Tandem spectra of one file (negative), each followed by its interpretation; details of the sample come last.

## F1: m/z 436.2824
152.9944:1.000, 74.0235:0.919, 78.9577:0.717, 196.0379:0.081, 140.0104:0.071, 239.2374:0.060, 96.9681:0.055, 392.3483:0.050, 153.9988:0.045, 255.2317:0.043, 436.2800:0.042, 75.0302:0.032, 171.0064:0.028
Likely formula C21H44NO6P ([M-H]-, ion C21H43NO6P-). Estimated probability 0.97.
Annotated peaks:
  m/z 74.0235 C2H4NO2-
  m/z 78.9577 O3P-
  m/z 96.9681 H2O4P-
  m/z 140.0104 C2H7NO4P-
  m/z 152.9944 C3H6O5P-
  m/z 255.2317 C16H31O2-
  m/z 436.2800 precursor

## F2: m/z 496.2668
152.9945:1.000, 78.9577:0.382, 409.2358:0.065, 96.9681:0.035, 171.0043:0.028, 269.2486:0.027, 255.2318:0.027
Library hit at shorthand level: LPS 16:0 | C22H44NO9P | [M-H]-. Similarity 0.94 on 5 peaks.
Annotated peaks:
  m/z 78.9577 O3P-
  m/z 96.9681 H2O4P-
  m/z 152.9945 C3H6O5P-
  m/z 255.2318 C16H31O2-

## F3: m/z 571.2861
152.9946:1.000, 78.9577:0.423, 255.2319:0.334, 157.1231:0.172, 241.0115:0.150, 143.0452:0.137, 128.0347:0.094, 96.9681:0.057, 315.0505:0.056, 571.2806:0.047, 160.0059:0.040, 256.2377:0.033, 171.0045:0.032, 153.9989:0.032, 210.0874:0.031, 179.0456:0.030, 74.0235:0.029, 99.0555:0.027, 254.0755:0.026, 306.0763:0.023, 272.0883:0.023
Level 3: LPI 16:0 | C25H49O12P | [M-H]-.
Annotated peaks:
  m/z 78.9577 O3P-
  m/z 96.9681 H2O4P-
  m/z 152.9946 C3H6O5P-
  m/z 157.1231 C9H17O2-
  m/z 255.2319 C16H31O2-
  m/z 571.2806 precursor

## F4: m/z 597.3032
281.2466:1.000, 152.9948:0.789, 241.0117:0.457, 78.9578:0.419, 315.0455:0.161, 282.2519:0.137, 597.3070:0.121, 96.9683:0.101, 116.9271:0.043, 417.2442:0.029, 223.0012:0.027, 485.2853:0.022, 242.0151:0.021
Level 3: LPI 18:1 | C27H51O12P | [M-H]-. Double-bond position and branching are not determined.
Annotated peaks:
  m/z 78.9578 O3P-
  m/z 96.9683 H2O4P-
  m/z 152.9948 C3H6O5P-
  m/z 281.2466 C18H33O2-
  m/z 315.0455 C9H16O10P-
  m/z 597.3070 precursor

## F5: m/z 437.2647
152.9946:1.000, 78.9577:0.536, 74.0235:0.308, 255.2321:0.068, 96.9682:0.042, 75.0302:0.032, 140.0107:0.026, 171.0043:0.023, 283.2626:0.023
Ion formula probably C21H42O7P-. Another ion of the same compound would help confirm this. Estimated probability 0.62.
Annotated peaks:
  m/z 78.9577 O3P-
  m/z 96.9682 H2O4P-
  m/z 152.9946 C3H6O5P-
  m/z 255.2321 C16H31O2-

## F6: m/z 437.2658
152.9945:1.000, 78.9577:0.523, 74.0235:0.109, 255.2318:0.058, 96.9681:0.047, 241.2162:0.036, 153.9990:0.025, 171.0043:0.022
Ion formula probably C21H42O7P-. Another ion of the same compound would help confirm this. Estimated probability 0.90.
Annotated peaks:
  m/z 78.9577 O3P-
  m/z 96.9681 H2O4P-
  m/z 152.9945 C3H6O5P-
  m/z 255.2318 C16H31O2-

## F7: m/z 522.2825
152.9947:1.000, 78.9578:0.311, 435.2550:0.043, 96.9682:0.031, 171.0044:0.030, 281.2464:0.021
[M-H]- of LPS 18:1, C24H46NO9P; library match, given at the level the spectrum supports. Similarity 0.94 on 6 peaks.
Annotated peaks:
  m/z 78.9578 O3P-
  m/z 96.9682 H2O4P-
  m/z 152.9947 C3H6O5P-
  m/z 281.2464 C18H33O2-

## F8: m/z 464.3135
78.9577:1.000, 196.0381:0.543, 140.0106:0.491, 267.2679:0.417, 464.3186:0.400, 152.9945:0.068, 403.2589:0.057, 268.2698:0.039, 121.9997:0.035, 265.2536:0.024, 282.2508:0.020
The ion is C23H47NO6P-. Class: Glycerophospholipids. Estimated probability 1.00.
Annotated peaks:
  m/z 78.9577 O3P-
  m/z 140.0106 C2H7NO4P-
  m/z 152.9945 C3H6O5P-
  m/z 267.2679 C18H35O-
  m/z 403.2589 C21H40O5P- (C2H7NO lost)

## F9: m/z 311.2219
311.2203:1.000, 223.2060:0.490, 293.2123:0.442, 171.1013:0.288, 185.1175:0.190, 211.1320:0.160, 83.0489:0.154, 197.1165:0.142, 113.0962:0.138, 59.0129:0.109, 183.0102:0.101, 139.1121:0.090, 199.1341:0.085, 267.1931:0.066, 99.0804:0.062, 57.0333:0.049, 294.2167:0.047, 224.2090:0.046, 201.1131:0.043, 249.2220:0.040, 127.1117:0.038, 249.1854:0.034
Likely formula C18H32O4 ([M-H]-, ion C18H31O4-). Estimated probability 0.97.
Annotated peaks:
  m/z 57.0333 C3H5O-
  m/z 59.0129 C2H3O2-
  m/z 83.0489 C5H7O-
  m/z 99.0804 C6H11O-
  m/z 113.0962 C7H13O-
  m/z 127.1117 C8H15O-
  m/z 139.1121 C9H15O-
  m/z 171.1013 C9H15O3-
  m/z 185.1175 C10H17O3-
  m/z 197.1165 C11H17O3-
  m/z 211.1320 C12H19O3-
  m/z 223.2060 C15H27O- (C3H4O3 lost)
  m/z 311.2203 precursor

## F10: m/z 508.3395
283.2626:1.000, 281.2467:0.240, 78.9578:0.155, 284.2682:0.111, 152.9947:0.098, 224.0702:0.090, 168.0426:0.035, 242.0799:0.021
Likely formula C25H52NO7P ([M-H]-, ion C25H51NO7P-). Estimated probability 0.97.
Annotated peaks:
  m/z 78.9578 O3P-
  m/z 152.9947 C3H6O5P-
  m/z 281.2467 C18H33O2-
  m/z 283.2626 C18H35O2-
Possible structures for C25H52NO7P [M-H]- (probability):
  CCCCCCCCCCCCCCCCCC(=O)OCC(O)COP(=O)(O)OCCN(C)C 47%
  not listed 53%

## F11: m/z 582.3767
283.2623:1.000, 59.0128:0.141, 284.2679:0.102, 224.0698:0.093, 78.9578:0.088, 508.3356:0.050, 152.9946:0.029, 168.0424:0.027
[M+CH3COO]- of LPC 18:0, C26H54NO7P; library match, given at the level the spectrum supports. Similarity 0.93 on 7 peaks.
Annotated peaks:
  m/z 78.9578 O3P-
  m/z 152.9946 C3H6O5P-
  m/z 168.0424 C4H11NO4P-
  m/z 224.0698 C14H10NO2-
  m/z 283.2623 C18H35O2-

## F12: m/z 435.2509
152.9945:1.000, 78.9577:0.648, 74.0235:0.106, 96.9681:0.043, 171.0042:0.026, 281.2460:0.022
The ion is C21H40O7P-. May be an in-source fragment. Estimated probability 0.96.
Annotated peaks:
  m/z 78.9577 O3P-
  m/z 96.9681 H2O4P-
  m/z 152.9945 C3H6O5P-

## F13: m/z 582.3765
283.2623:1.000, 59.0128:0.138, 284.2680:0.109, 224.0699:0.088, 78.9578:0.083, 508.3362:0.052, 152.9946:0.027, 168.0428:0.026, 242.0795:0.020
[M+CH3COO]- of LPC 18:0, C26H54NO7P; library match, given at the level the spectrum supports. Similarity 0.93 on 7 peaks.
Annotated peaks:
  m/z 78.9578 O3P-
  m/z 152.9946 C3H6O5P-
  m/z 168.0428 C4H11NO4P-
  m/z 224.0699 C14H10NO2-
  m/z 242.0795 C14H12NO3-
  m/z 283.2623 C18H35O2-

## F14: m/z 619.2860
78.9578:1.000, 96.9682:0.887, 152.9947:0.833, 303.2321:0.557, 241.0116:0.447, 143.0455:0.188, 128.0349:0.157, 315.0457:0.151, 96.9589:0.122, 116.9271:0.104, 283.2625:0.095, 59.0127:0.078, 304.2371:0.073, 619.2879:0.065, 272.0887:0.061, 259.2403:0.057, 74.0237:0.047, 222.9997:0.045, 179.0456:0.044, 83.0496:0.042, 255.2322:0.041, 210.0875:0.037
LPI 20:4, C29H49O12P, [M-H]-; lysophosphatidylinositol by its class-specific fragments.
Annotated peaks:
  m/z 59.0127 C2H3O2-
  m/z 78.9578 O3P-
  m/z 83.0496 C5H7O-
  m/z 96.9682 H2O4P-
  m/z 152.9947 C3H6O5P-
  m/z 179.0456 C6H12O4P-
  m/z 222.9997 C6H8O7P-
  m/z 259.2403 C19H31-
  m/z 283.2625 C18H35O2-
  m/z 315.0457 C9H16O10P-
  m/z 619.2879 precursor

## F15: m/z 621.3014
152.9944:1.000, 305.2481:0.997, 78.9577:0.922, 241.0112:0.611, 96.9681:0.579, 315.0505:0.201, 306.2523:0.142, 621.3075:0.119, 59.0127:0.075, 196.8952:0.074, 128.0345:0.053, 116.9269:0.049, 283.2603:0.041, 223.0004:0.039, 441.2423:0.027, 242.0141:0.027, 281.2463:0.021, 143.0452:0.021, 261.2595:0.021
Level 3: LPI 20:3 | C29H51O12P | [M-H]-.
Annotated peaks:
  m/z 59.0127 C2H3O2-
  m/z 78.9577 O3P-
  m/z 96.9681 H2O4P-
  m/z 152.9944 C3H6O5P-

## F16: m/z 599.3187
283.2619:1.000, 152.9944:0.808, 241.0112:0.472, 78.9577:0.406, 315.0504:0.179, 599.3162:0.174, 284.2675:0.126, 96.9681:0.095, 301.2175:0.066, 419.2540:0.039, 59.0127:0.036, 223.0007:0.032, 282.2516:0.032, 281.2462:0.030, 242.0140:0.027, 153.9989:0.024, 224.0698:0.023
Lipid: LPI 18:0 (C27H53O12P, [M-H]-).
Annotated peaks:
  m/z 78.9577 O3P-
  m/z 96.9681 H2O4P-
  m/z 152.9944 C3H6O5P-
  m/z 283.2619 C18H35O2-
  m/z 599.3162 precursor

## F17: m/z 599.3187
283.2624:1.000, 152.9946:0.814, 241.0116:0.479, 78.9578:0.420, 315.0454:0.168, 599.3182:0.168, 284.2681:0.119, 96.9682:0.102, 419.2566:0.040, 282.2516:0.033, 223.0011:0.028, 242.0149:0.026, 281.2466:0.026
lysophosphatidylinositol; LPI 18:0; C27H53O12P; [M-H]-. Branching and the place of the chain on the backbone are not determined.
Annotated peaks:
  m/z 78.9578 O3P-
  m/z 96.9682 H2O4P-
  m/z 152.9946 C3H6O5P-
  m/z 283.2624 C18H35O2-
  m/z 315.0454 C9H16O10P-
  m/z 599.3182 precursor

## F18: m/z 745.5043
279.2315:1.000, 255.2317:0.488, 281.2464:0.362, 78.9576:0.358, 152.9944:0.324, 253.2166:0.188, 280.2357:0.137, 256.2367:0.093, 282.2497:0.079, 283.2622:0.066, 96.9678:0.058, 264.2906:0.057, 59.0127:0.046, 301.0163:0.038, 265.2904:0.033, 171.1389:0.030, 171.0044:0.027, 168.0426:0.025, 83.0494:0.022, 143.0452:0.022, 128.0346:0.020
Level 3: PG 34:2 | C40H75O10P | [M-H]-.
Annotated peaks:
  m/z 59.0127 C2H3O2-
  m/z 78.9576 O3P-
  m/z 152.9944 C3H6O5P-
  m/z 255.2317 C16H31O2-
  m/z 279.2315 C18H31O2-
  m/z 281.2464 C18H33O2-
  m/z 283.2622 C18H35O2-

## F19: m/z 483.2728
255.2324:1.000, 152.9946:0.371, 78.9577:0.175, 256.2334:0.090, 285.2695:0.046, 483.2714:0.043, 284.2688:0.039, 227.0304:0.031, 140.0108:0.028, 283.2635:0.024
LPG 16:0, C22H45O9P, [M-H]-; lysophosphatidylglycerol by its class-specific fragments. The spectrum gives chain length, not branching or attachment site.
Annotated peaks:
  m/z 78.9577 O3P-
  m/z 152.9946 C3H6O5P-
  m/z 483.2714 precursor

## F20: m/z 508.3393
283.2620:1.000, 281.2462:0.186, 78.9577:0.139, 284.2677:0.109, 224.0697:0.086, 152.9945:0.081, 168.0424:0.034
Likely formula C25H52NO7P ([M-H]-, ion C25H51NO7P-). Estimated probability 0.97.
Annotated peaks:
  m/z 78.9577 O3P-
  m/z 152.9945 C3H6O5P-
  m/z 281.2462 C18H33O2-
  m/z 283.2620 C18H35O2-
Possible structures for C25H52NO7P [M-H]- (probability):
  CCCCCCCCCCCCCCCCCC(=O)OCC(O)COP(=O)(O)OCCN(C)C 47%
  not listed 53%

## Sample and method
Organism listed for the study: Rattus norvegicus
Mass spectrometer: Thermo Q Exactive HF-X Orbitrap
Method: negative ion mode, reversed phase HSS T3
Run details: material: Rat H9C2 cell line; chromatography: Reversed phase; ACQUITY UPLC HSS T3 (100 x 2.1mm,1.8um)
Data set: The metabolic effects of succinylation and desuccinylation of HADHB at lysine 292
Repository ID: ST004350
